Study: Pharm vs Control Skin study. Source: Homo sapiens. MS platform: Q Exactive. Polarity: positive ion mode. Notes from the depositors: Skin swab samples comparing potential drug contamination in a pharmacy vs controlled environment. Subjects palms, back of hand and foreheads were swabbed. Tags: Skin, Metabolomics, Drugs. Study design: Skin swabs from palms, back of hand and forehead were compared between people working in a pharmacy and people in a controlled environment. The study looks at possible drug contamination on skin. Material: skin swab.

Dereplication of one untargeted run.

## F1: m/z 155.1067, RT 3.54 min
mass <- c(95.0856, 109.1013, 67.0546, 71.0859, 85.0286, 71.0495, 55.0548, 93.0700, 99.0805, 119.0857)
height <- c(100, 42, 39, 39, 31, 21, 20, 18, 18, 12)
label <- c("C7H11+ (C2H4O2 lost)", "C8H13+ (CH2O2 lost)", "C5H7+ (C4H8O2 lost)", "C5H11+ (C4H4O2 lost)", "C4H5O2+ (C5H10 lost)", "C4H7O+ (C5H8O lost)", "C4H7+", "C7H9+ (C2H6O2 lost)", "C6H11O+ (C3H4O lost)", "C9H11+ (2 H2O lost)")
What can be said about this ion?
The ion is C9H15O2+.

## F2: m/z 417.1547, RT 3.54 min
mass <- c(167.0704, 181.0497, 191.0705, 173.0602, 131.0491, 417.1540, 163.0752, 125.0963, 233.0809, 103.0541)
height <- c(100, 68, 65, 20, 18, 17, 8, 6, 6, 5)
label <- c("C9H11O3+", "C9H9O4+", "C11H11O3+", "C11H9O2+", "C9H7O+", "C22H25O8+ precursor", "C10H11O2+", "C8H13O+", "C13H13O4+", "C8H7+")
Best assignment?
The ion is C22H25O8+.

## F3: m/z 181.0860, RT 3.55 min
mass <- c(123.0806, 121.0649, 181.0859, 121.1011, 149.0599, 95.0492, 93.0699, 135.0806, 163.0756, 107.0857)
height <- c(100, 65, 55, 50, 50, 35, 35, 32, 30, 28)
label <- c("C8H11O+ (C2H2O2 lost)", "C8H9O+ (C2H4O2 lost)", "C10H13O3+ precursor", NA, "C9H9O2+ (CH4O lost)", "C6H7O+ (C4H6O2 lost)", "C7H9+ (C3H4O3 lost)", "C9H11O+ (CH2O2 lost)", "C10H11O2+ (H2O lost)", "C8H11+ (C2H2O3 lost)")
What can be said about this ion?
The ion is C10H13O3+.

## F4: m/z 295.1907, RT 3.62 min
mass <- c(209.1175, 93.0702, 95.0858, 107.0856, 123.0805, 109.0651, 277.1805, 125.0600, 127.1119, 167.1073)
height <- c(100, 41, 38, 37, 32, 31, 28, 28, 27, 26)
label <- c("C12H17O3+ (C5H10O lost)", "C7H9+", "C7H11+", "C8H11+", "C8H11O+", "C7H9O+", "C17H25O3+ (H2O lost)", "C7H9O2+", "C8H15O+", "C10H15O2+")
What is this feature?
Ion C17H27O4+, likely [M+H]+ of C17H26O4; structure open.

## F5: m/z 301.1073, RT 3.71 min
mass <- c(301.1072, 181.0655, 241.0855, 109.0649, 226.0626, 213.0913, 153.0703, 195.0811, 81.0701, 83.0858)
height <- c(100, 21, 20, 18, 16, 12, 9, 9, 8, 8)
label <- c("C17H17O5+ precursor", "C13H9O+", "C15H13O3+ (C2H4O2 lost)", "C7H9O+", "C14H10O3+•", "C14H13O2+ (C3H4O3 lost)", "C12H9+", "C14H11O+", "C6H9+", "C6H11+")
Annotation?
Ion C17H17O5+, likely [M+H]+ of C17H16O5; structure open. Likely class: Stilbenes.
Structure candidates for C17H16O5 [M+H]+, most likely first: 11% COc1cc(C=Cc2cc(C=O)c(O)c(OC)c2)ccc1O; 3% COc1cc(C=Cc2cc(C=O)cc(OC)c2O)ccc1O (in silico); 86% other
